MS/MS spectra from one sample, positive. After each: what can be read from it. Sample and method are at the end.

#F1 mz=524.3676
(97.1072, 3), (104.1067, 24) "C5H14NO+", (104.1255, 8), (105.1125, 4), (125.0004, 9) "C2H6O4P+", (136.0705, 4), (166.0657, 4) "C12H8N+", (171.1063, 4), (172.0984, 3), (184.0738, 100) "C5H15NO4P+",
(185.0217, 4), (185.0759, 5), (186.0831, 5), (190.0139, 4), (199.0461, 3), (240.0803, 4), (244.9233, 3), (252.9932, 4), (335.1698, 4), (341.3047, 7) "C21H41O3+",
(341.3475, 4), (343.1098, 4), (378.8148, 3), (411.1639, 4), (465.2716, 3), (506.3615, 4) "C26H53NO6P+", (507.3613, 4), (524.3718, 32) "C26H55NO7P+ (precursor)"
-> [M+H]+ of C26H54NO7P. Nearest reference: LPC 18:0; the fit is partial. The spectrum gives chain length, not branching or attachment site. Eluted at 7.2 min.

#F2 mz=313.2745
(79.0548, 7) "C6H7+", (81.0696, 8) "C6H9+", (82.0773, 9), (85.0647, 10) "C5H9O+", (85.1024, 10) "C6H13+", (89.0616, 12), (93.0696, 8) "C7H9+", (95.0856, 32) "C7H11+", (97.1012, 11) "C7H13+", (99.0423, 6),
(103.0734, 11), (105.0681, 7), (107.0827, 10), (109.0999, 28) "C8H13+", (111.0812, 9) "C7H11O+", (117.0894, 7), (123.1143, 11), (131.1114, 11), (135.1171, 7) "C10H15+", (163.1505, 8),
(178.1643, 8), (190.1233, 7), (198.0963, 7), (239.2424, 13), (257.2484, 29) "C16H33O2+", (258.2471, 10), (275.2564, 6) "C16H35O3+", (313.2737, 100) "C19H37O3+ (precursor)"
-> Ion formula C19H37O3+; adduct and structure open. Confidence 0.92. Eluted at 8.0 min.

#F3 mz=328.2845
(91.0567, 17), (95.0853, 34) "C7H11+", (97.0652, 13) "C6H9O+", (99.0795, 18) "C6H11O+", (105.0693, 30) "C8H9+", (107.0851, 15) "C8H11+", (109.1012, 29) "C8H13+", (111.0832, 12), (113.0956, 11) "C7H13O+", (119.0859, 26) "C9H11+",
(121.1025, 27) "C9H13+", (123.1159, 13) "C9H15+", (125.0963, 13) "C8H13O+", (131.0857, 12) "C10H11+", (133.1043, 20), (135.1180, 28) "C10H15+", (145.0997, 21), (147.1171, 100) "C11H15+", (148.1204, 11), (151.1099, 11),
(153.1273, 19) "C10H17O+", (161.1343, 13) "C12H17+", (165.1273, 42) "C11H17O+", (167.1419, 16) "C11H19O+", (173.1320, 17) "C13H17+", (243.2094, 28) "C18H27+", (261.2220, 23) "C18H29O+", (279.2309, 35) "C18H31O2+"
-> C19H38NO3+; most likely C19H34O3 as [M+NH4]+. No structure assigned. Confidence 0.92. Eluted at 8.1 min.

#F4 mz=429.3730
(91.0537, 15) "C7H7+", (94.0792, 13), (97.1006, 17) "C7H13+", (105.0723, 21), (109.1011, 14) "C8H13+", (135.0821, 14) "C9H11O+", (135.1185, 14) "C10H15+", (152.0866, 16), (153.1327, 13), (158.9624, 17),
(159.1159, 22) "C12H15+", (163.1126, 22) "C11H15O+", (164.0867, 15), (165.0923, 100) "C10H13O2+", (166.0954, 27), (173.1376, 13), (174.1043, 12), (177.0920, 25) "C11H13O2+", (191.1081, 32) "C12H15O2+", (191.1499, 17),
(203.1442, 14) "C14H19O+", (205.1218, 18) "C13H17O2+", (219.1396, 29) "C14H19O2+", (303.2756, 13), (365.1051, 28), (373.2292, 16), (427.3016, 24), (429.3694, 16) "C29H49O2+ (precursor)"
-> Ion formula C29H49O2+; adduct and structure open. Confidence 0.94. Eluted at 10.8 min.

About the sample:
Species: Homo sapiens
Acquired on: maXis
Sample metadata: method: RPLC positive mode, maXis impact HD; material: breast milk
Title: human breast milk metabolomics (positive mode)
